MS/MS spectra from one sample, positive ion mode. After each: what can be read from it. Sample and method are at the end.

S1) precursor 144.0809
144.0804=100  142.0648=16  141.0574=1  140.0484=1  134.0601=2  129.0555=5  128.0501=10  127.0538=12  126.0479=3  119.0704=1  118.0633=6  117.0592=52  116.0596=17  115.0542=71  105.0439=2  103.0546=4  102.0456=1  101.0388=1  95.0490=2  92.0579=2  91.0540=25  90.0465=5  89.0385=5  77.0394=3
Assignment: Composition C10H10N+; not identified further. Likely class: Indoles and derivatives. (p = 1.00). Eluted at 2.2 min.
Fragment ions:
128.0501 C9H6N+ loss of CH4
127.0538 C10H7+ loss of NH3
115.0542 C9H7+ loss of CH3N
103.0546 C8H7+ loss of C2H3N
91.0540 C7H7+ loss of C3H3N
89.0385 C7H5+ loss of C3H5N
77.0394 C6H5+ loss of C4H5N

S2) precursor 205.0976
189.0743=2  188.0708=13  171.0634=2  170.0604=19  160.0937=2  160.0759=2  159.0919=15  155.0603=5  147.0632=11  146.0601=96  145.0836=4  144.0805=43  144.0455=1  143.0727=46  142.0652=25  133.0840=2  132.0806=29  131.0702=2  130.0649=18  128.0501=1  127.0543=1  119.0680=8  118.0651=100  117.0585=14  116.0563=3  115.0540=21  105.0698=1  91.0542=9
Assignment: Neutral formula C11H12N2O2 ([M+H]+); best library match Tryptophan, SMILES NC(Cc1c[nH]c2ccccc12)C(=O)O. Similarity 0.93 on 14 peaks. Eluted at 1.7 min.
Fragment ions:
188.0708 C11H10NO2+ loss of NH3
170.0604 C11H8NO+ loss of H2O + NH3
159.0919 C10H11N2+ tryptophan immonium
146.0601 C9H8NO+ loss of C2H5NO
143.0727 C10H9N+•
142.0652 C10H8N+ loss of CH5NO2
132.0806 C9H10N+ (piece *Cc1c[nH]c2ccccc12)
130.0649 C9H8N+ indolylmethyl (quinolinium)
127.0543 C10H7+ loss of CH6N2O2
118.0651 C8H8N+ (piece *c1c[nH]c2ccccc12)
115.0540 C9H7+ loss of C2H6N2O2
91.0542 C7H7+

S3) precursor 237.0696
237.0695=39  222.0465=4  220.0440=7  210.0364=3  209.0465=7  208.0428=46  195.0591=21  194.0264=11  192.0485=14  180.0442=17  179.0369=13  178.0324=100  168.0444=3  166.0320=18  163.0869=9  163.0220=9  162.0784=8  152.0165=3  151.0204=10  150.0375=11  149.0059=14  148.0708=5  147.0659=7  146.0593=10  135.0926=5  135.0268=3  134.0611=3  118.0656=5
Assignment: Ion C11H13N2O2S+, likely [M+H]+ of C11H12N2O2S; structure open. (p = 0.94). Eluted at 2.0 min.
Fragment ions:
237.0695 precursor
208.0428 C10H10NO2S+ loss of CH3N
195.0591 C9H11N2OS+ loss of C2H2O
194.0264 C9H8NO2S+ loss of C2H5N
192.0485 C10H10NOS+ loss of CH3NO
178.0324 C9H8NOS+ loss of C2H5NO
166.0320 C8H8NOS+ loss of C3H5NO
163.0869 C9H11N2O+ loss of C2H2OS
163.0220 C9H7OS+ loss of C2H6N2O
151.0204 C8H7OS+ loss of C3H6N2O
150.0375 C8H8NS+ loss of C3H5NO2
149.0059 C8H5OS+ loss of C3H8N2O
146.0593 C9H8NO+ loss of C2H5NOS
135.0926 C8H11N2+
118.0656 C8H8N+

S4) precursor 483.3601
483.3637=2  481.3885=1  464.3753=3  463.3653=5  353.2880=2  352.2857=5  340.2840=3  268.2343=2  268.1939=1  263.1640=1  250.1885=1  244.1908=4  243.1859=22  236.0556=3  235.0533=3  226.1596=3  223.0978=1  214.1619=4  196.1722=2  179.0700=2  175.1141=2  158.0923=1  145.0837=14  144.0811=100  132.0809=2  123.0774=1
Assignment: Composition C30H47N2O3+; not identified further. (p = 0.95). Eluted at 5.9 min.
Fragment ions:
483.3637 precursor
352.2857 C21H38NO3+
243.1859 C16H23N2+

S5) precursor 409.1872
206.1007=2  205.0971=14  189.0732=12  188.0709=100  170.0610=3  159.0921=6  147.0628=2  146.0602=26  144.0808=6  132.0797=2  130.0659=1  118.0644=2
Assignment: Composition C22H25N4O4+; not identified further. Likely class: Indoles and derivatives. (p = 0.99). Eluted at 1.7 min.
Fragment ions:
205.0971 C11H13N2O2+
188.0709 C11H10NO2+
159.0921 C10H11N2+
146.0602 C9H8NO+
Structure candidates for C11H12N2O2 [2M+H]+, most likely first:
30% Tryptophan, NC(Cc1c[nH]c2ccccc12)C(=O)O
70% none of these

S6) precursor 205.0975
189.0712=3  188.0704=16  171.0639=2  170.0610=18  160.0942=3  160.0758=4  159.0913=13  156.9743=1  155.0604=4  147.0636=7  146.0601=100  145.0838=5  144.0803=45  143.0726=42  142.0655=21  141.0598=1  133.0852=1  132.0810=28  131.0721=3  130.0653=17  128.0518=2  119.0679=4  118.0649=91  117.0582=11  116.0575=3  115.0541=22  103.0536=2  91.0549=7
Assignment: [M+H]+, C11H12N2O2, NC(Cc1c[nH]c2ccccc12)C(=O)O, Tryptophan [level 2]. (Indoles and derivatives). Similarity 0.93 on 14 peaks. Eluted at 1.7 min.
Fragment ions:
188.0704 C11H10NO2+ loss of NH3
170.0610 C11H8NO+ loss of H2O + NH3
159.0913 C10H11N2+ tryptophan immonium
146.0601 C9H8NO+ loss of C2H5NO
143.0726 C10H9N+•
142.0655 C10H8N+ loss of CH5NO2
132.0810 C9H10N+ (piece *Cc1c[nH]c2ccccc12)
130.0653 C9H8N+ indolylmethyl (quinolinium)
118.0649 C8H8N+ (piece *c1c[nH]c2ccccc12)
117.0582 C8H7N+•
115.0541 C9H7+ loss of C2H6N2O2
91.0549 C7H7+

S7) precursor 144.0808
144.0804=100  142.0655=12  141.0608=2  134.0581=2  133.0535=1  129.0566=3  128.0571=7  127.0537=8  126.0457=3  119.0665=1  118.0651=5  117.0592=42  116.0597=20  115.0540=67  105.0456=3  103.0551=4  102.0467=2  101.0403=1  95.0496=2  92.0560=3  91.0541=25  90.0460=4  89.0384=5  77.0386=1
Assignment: Composition C10H10N+; not identified further. (p = 1.00). Eluted at 2.1 min.
Fragment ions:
127.0537 C10H7+ loss of NH3
115.0540 C9H7+ loss of CH3N
103.0551 C8H7+ loss of C2H3N
91.0541 C7H7+ loss of C3H3N
89.0384 C7H5+ loss of C3H5N

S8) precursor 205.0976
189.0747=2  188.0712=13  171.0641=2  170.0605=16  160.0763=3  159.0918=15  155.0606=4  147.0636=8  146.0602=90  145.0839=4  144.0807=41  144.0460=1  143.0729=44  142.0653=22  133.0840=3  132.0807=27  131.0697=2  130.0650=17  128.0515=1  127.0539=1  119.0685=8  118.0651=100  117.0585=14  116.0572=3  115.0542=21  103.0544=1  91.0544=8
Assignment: C11H12N2O2, seen as [M+H]+. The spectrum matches Tryptophan, c12ccccc1[nH]cc2CC(N)C(=O)O (MSI level 2). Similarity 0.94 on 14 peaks. Eluted at 1.8 min.
Fragment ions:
188.0712 C11H10NO2+ loss of NH3
170.0605 C11H8NO+ loss of H2O + NH3
159.0918 C10H11N2+ tryptophan immonium
146.0602 C9H8NO+ loss of C2H5NO
143.0729 C10H9N+•
142.0653 C10H8N+ loss of CH5NO2
132.0807 C9H10N+ (piece *Cc1c[nH]c2ccccc12)
130.0650 C9H8N+ indolylmethyl (quinolinium)
127.0539 C10H7+ loss of CH6N2O2
118.0651 C8H8N+ (piece *c1c[nH]c2ccccc12)
115.0542 C9H7+ loss of C2H6N2O2
91.0544 C7H7+

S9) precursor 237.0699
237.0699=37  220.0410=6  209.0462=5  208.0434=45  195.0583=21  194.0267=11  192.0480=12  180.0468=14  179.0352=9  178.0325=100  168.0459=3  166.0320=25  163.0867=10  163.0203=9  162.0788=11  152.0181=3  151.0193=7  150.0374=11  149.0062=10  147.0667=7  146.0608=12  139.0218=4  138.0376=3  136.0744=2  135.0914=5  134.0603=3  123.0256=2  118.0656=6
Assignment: Ion C11H13N2O2S+, likely [M+H]+ of C11H12N2O2S; structure open. (p = 0.94). Eluted at 2.0 min.
Fragment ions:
237.0699 precursor
208.0434 C10H10NO2S+ loss of CH3N
195.0583 C9H11N2OS+ loss of C2H2O
194.0267 C9H8NO2S+ loss of C2H5N
192.0480 C10H10NOS+ loss of CH3NO
178.0325 C9H8NOS+ loss of C2H5NO
166.0320 C8H8NOS+ loss of C3H5NO
163.0867 C9H11N2O+ loss of C2H2OS
162.0788 C9H10N2O+•
150.0374 C8H8NS+ loss of C3H5NO2
149.0062 C8H5OS+ loss of C3H8N2O
146.0608 C9H8NO+ loss of C2H5NOS
135.0914 C8H11N2+
118.0656 C8H8N+

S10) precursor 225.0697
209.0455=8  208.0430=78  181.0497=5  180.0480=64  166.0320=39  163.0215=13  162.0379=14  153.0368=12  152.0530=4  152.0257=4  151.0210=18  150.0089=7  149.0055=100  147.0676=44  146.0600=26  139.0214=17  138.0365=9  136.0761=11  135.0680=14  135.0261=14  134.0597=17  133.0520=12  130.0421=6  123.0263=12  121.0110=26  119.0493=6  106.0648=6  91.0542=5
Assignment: Ion C10H13N2O2S+, likely [M+H]+ of C10H12N2O2S; structure open. (p = 0.93). Eluted at 1.5 min.
Fragment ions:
208.0430 C10H10NO2S+ loss of NH3
180.0480 C9H10NOS+ loss of CH3NO
166.0320 C8H8NOS+ loss of C2H5NO
163.0215 C9H7OS+ loss of CH6N2O
162.0379 C9H8NS+ loss of CH5NO2
153.0368 C8H9OS+ loss of C2H4N2O
152.0530 C8H10NS+ loss of C2H3NO2
151.0210 C8H7OS+ loss of C2H6N2O
149.0055 C8H5OS+ loss of C2H8N2O
147.0676 C9H9NO+•
146.0600 C9H8NO+ loss of CH5NOS
139.0214 C7H7OS+ loss of C3H6N2O
138.0365 C7H8NS+ loss of C3H5NO2
136.0761 C8H10NO+ loss of C2H3NOS
135.0680 C8H9NO+•
135.0261 C8H7S+ loss of C2H6N2O2
134.0597 C8H8NO+ loss of C2H5NOS
133.0520 C8H7NO+•
123.0263 C7H7S+
121.0110 C7H5S+
119.0493 C8H7O+
106.0648 C7H8N+
91.0542 C7H7+
Structure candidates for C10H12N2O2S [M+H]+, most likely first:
6% NCCc1cc(O)c2c(c1)SCC(=O)N2 (in silico)
4% NCCc1cc(O)c2c(c1)SC(=O)CN2 (in silico)
3% NCCc1ccc(O)c2c1SC(C=O)N2
3% NCCc1ccc(O)c2c1SCC(=O)N2 (in silico)
84% none of these

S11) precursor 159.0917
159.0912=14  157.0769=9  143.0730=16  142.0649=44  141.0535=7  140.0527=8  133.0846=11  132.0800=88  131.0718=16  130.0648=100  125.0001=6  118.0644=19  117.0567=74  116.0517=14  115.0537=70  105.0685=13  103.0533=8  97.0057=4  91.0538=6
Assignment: Ion C10H11N2+, likely [M+H]+ of C10H10N2; structure open. Likely class: Indoles and derivatives. (p = 0.94). Eluted at 1.7 min.
Fragment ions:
159.0912 precursor
143.0730 C10H9N+•
142.0649 C10H8N+ loss of NH3
132.0800 C9H10N+ loss of HCN
130.0648 C9H8N+ loss of CH3N
118.0644 C8H8N+ loss of C2H3N
117.0567 C8H7N+•
115.0537 C9H7+ loss of CH4N2
91.0538 C7H7+ loss of C3H4N2
Structure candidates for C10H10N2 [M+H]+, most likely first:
39% 1,2,3,4-tetrahydropyrrolo[2,3-b]indole, c1ccc2c3c([nH]c2c1)NCC3
10% 3-(aziridin-2-yl)-1H-indole, c1ccc2c(C3CN3)c[nH]c2c1
6% 2-(1H-indol-3-yl)ethanimine, N=CCc1c[nH]c2ccccc12
45% none of these

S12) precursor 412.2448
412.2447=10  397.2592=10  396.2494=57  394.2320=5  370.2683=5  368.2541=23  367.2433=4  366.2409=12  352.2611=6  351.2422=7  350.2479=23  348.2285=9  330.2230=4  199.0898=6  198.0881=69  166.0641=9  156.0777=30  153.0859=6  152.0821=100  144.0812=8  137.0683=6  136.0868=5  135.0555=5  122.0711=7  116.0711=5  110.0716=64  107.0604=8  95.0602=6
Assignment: Tentative composition C20H34N3O6+. (p = 0.67). Eluted at 3.9 min.
Fragment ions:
412.2447 precursor
368.2541 C19H34N3O4+ loss of CO2
348.2285 C19H30N3O3+ loss of CH2O2 + H2O
198.0881 C8H12N3O3+
156.0777 C6H10N3O2+
152.0821 C7H10N3O+
136.0868 C7H10N3+
135.0555 C7H7N2O+
122.0711 C6H8N3+
116.0711 C5H10NO2+
110.0716 C5H8N3+
107.0604 C6H7N2+
95.0602 C5H7N2+

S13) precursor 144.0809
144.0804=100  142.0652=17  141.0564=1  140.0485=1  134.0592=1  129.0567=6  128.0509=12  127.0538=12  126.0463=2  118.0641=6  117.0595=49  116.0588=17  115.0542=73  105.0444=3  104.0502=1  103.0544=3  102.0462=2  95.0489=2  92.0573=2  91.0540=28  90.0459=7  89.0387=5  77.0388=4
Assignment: Composition C10H10N+; not identified further. Likely class: Indoles and derivatives. (p = 1.00). Eluted at 2.2 min.
Fragment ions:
127.0538 C10H7+ loss of NH3
115.0542 C9H7+ loss of CH3N
103.0544 C8H7+ loss of C2H3N
91.0540 C7H7+ loss of C3H3N
89.0387 C7H5+ loss of C3H5N
77.0388 C6H5+ loss of C4H5N

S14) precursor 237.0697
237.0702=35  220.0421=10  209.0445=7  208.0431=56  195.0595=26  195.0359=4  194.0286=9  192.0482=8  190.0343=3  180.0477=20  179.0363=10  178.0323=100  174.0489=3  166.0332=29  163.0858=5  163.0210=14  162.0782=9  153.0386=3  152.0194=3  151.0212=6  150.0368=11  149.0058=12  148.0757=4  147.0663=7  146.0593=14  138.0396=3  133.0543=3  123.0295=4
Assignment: Ion C11H13N2O2S+, likely [M+H]+ of C11H12N2O2S; structure open. (p = 0.93). Eluted at 2.0 min.
Fragment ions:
237.0702 precursor
220.0421 C11H10NO2S+ loss of NH3
208.0431 C10H10NO2S+ loss of CH3N
195.0595 C9H11N2OS+ loss of C2H2O
192.0482 C10H10NOS+ loss of CH3NO
180.0477 C9H10NOS+ loss of C2H3NO
178.0323 C9H8NOS+ loss of C2H5NO
166.0332 C8H8NOS+ loss of C3H5NO
163.0858 C9H11N2O+ loss of C2H2OS
163.0210 C9H7OS+ loss of C2H6N2O
151.0212 C8H7OS+ loss of C3H6N2O
150.0368 C8H8NS+ loss of C3H5NO2
149.0058 C8H5OS+ loss of C3H8N2O
146.0593 C9H8NO+ loss of C2H5NOS

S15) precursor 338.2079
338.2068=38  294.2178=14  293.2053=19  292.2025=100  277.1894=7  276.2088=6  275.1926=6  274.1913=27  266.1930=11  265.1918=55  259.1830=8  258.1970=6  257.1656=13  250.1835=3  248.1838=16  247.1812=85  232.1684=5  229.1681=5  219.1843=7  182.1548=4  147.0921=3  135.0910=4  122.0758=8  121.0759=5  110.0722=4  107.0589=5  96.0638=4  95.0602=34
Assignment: C17H28N3O4+ fits the precursor and fragments; [M+H]+ of C17H27N3O4. Structure not assigned. Eluted at 3.1 min.
Fragment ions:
338.2068 precursor
294.2178 C16H28N3O2+ loss of CO2
292.2025 C16H26N3O2+ loss of CH2O2
274.1913 C16H24N3O+ loss of CH2O2 + H2O
265.1918 C15H25N2O2+ loss of C2H3NO2
258.1970 C16H24N3+ loss of CH4O4
257.1656 C16H21N2O+ loss of CH7NO3
247.1812 C15H23N2O+ loss of C2H5NO3
121.0759 C7H9N2+
95.0602 C5H7N2+

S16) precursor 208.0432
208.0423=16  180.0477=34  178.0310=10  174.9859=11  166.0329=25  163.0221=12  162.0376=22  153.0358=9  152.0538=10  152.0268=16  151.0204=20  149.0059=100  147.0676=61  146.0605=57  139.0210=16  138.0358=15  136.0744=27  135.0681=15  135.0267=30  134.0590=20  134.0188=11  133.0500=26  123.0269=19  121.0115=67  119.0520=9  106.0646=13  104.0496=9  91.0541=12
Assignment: Composition C10H10NO2S+; not identified further. (p = 0.92). Eluted at 1.5 min.
Fragment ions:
208.0423 precursor
180.0477 C9H10NOS+ loss of CO
166.0329 C8H8NOS+ loss of C2H2O
163.0221 C9H7OS+ loss of CH3NO
162.0376 C9H8NS+ loss of CH2O2
152.0538 C8H10NS+ loss of C2O2
151.0204 C8H7OS+ loss of C2H3NO
149.0059 C8H5OS+ loss of C2H5NO
147.0676 C9H9NO+•
146.0605 C9H8NO+ loss of CH2OS
139.0210 C7H7OS+ loss of C3H3NO
135.0681 C8H9NO+•
135.0267 C8H7S+ loss of C2H3NO2
134.0188 C8H6S+•
123.0269 C7H7S+ loss of C3H3NO2
121.0115 C7H5S+ loss of C3H5NO2
106.0646 C7H8N+
104.0496 C7H6N+
91.0541 C7H7+

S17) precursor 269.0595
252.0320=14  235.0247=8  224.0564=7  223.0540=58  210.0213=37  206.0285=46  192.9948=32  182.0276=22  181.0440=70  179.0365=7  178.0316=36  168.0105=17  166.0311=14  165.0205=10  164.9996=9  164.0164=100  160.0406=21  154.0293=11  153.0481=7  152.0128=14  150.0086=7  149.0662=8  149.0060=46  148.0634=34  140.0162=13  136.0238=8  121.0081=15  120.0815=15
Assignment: Ion C11H13N2O4S+, likely [M+H]+ of C11H12N2O4S; structure open. Likely class: Benzothiazines. (p = 0.98). Eluted at 1.0 min.
Fragment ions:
252.0320 C11H10NO4S+ loss of NH3
223.0540 C10H11N2O2S+ loss of CH2O2
210.0213 C9H8NO3S+ loss of C2H5NO
192.9948 C9H5O3S+ loss of C2H8N2O
182.0276 C8H8NO2S+ loss of C3H5NO2
181.0440 C8H9N2OS+ loss of C3H4O3
178.0316 C9H8NOS+ loss of C2H5NO3
168.0105 C7H6NO2S+
164.9996 C8H5O2S+
164.0164 C8H6NOS+
153.0481 C7H9N2S+
149.0060 C8H5OS+
148.0634 C8H8N2O+•
140.0162 C6H6NOS+
120.0815 C8H10N+
Structure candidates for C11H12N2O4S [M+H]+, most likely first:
47% NC(Cc1cc(O)c2c(c1)SCC(=O)N2)C(=O)O
21% NC(Cc1ccc(O)c2c1SCC(=O)N2)C(=O)O
32% none of these

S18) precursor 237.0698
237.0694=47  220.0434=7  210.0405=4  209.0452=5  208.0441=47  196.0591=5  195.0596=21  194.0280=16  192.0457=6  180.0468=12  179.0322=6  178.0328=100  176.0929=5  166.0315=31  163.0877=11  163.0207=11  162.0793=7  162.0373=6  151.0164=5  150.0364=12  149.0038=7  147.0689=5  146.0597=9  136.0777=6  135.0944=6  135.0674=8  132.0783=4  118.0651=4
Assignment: Ion C11H13N2O2S+, likely [M+H]+ of C11H12N2O2S; structure open. (p = 0.93). Eluted at 1.9 min.
Fragment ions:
237.0694 precursor
220.0434 C11H10NO2S+ loss of NH3
195.0596 C9H11N2OS+ loss of C2H2O
194.0280 C9H8NO2S+ loss of C2H5N
178.0328 C9H8NOS+ loss of C2H5NO
166.0315 C8H8NOS+ loss of C3H5NO
163.0207 C9H7OS+ loss of C2H6N2O
162.0373 C9H8NS+ loss of C2H5NO2
150.0364 C8H8NS+ loss of C3H5NO2
146.0597 C9H8NO+ loss of C2H5NOS

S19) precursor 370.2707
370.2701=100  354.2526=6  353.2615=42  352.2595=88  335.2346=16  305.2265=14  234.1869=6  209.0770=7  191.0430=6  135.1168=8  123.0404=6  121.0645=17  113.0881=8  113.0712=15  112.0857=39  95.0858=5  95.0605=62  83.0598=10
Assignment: Composition C19H36N3O4+; not identified further. Another ion of the same compound would help confirm this. (p = 0.92). Eluted at 3.7 min.
Fragment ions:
370.2701 precursor
352.2595 C19H34N3O3+ loss of H2O
135.1168 C10H15+
123.0404 C2H7N2O4+
121.0645 C8H9O+
113.0712 C5H9N2O+
95.0858 C7H11+
95.0605 C5H7N2+
83.0598 C4H7N2+

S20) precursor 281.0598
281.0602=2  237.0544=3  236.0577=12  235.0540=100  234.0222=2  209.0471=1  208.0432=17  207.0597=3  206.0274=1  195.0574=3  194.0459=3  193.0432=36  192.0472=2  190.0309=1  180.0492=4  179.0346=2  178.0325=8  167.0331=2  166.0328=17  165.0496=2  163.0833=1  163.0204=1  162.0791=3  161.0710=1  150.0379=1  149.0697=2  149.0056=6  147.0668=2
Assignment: Ion C12H13N2O4S+, likely [M+H]+ of C12H12N2O4S; structure open. (p = 0.92). Eluted at 2.9 min.
Fragment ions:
281.0602 precursor
235.0540 C11H11N2O2S+ loss of CH2O2
208.0432 C10H10NO2S+ loss of C2H3NO2
193.0432 C9H9N2OS+ loss of C3H4O3
178.0325 C9H8NOS+
166.0328 C8H8NOS+
149.0056 C8H5OS+

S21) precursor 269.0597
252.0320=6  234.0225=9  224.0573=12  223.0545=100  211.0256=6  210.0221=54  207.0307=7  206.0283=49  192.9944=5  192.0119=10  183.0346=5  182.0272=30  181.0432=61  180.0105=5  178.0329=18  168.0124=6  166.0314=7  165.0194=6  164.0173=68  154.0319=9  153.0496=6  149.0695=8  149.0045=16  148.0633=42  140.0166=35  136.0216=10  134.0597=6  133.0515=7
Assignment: Ion C11H13N2O4S+, likely [M+H]+ of C11H12N2O4S; structure open. Likely class: Benzothiazines. (p = 0.99). Eluted at 1.3 min.
Fragment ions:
252.0320 C11H10NO4S+ loss of NH3
234.0225 C11H8NO3S+ loss of H2O + NH3
223.0545 C10H11N2O2S+ loss of CH2O2
210.0221 C9H8NO3S+ loss of C2H5NO
192.0119 C9H6NO2S+ loss of C2H7NO2
182.0272 C8H8NO2S+ loss of C3H5NO2
181.0432 C8H9N2OS+ loss of C3H4O3
180.0105 C8H6NO2S+ loss of C3H7NO2
178.0329 C9H8NOS+ loss of C2H5NO3
168.0124 C7H6NO2S+
166.0314 C8H8NOS+
164.0173 C8H6NOS+
154.0319 C7H8NOS+
148.0633 C8H8N2O+•
140.0166 C6H6NOS+
136.0216 C7H6NS+
134.0597 C8H8NO+
Structure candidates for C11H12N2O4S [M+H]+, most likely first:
47% NC(Cc1cc(O)c2c(c1)SCC(=O)N2)C(=O)O
21% NC(Cc1ccc(O)c2c1SCC(=O)N2)C(=O)O
32% none of these

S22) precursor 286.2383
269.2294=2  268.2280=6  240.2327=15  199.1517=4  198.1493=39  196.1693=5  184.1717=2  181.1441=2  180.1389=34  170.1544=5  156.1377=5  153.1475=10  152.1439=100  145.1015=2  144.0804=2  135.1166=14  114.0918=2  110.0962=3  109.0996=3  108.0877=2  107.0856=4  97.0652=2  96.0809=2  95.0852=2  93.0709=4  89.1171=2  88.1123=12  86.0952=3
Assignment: Ion C16H32NO3+, likely [M+H]+ of C16H31NO3; structure open. (p = 0.99). Eluted at 6.0 min.
Fragment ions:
268.2280 C16H30NO2+ loss of H2O
240.2327 C15H30NO+ loss of CH2O2
198.1493 C11H20NO2+ loss of C5H12O
196.1693 C12H22NO+ loss of C4H10O2
170.1544 C10H20NO+
156.1377 C9H18NO+
152.1439 C10H18N+
135.1166 C10H15+
107.0856 C8H11+
93.0709 C7H9+
88.1123 C5H14N+
Structure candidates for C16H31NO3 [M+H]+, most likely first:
7% CCC(C)CNC(=O)CCCCCCCCCC(=O)O (in silico)
6% CCCCCNC(=O)CCCCCCCCCC(=O)O (in silico)
87% none of these

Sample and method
MS platform: maXis
This injection: material: synthetic N-acyl amide mixture from C20:2 fatty acid; run type: standard; method: LC-MS/MS positive mode, maXis Q-ToF
Project: Synthetic mixtures of acyl amides
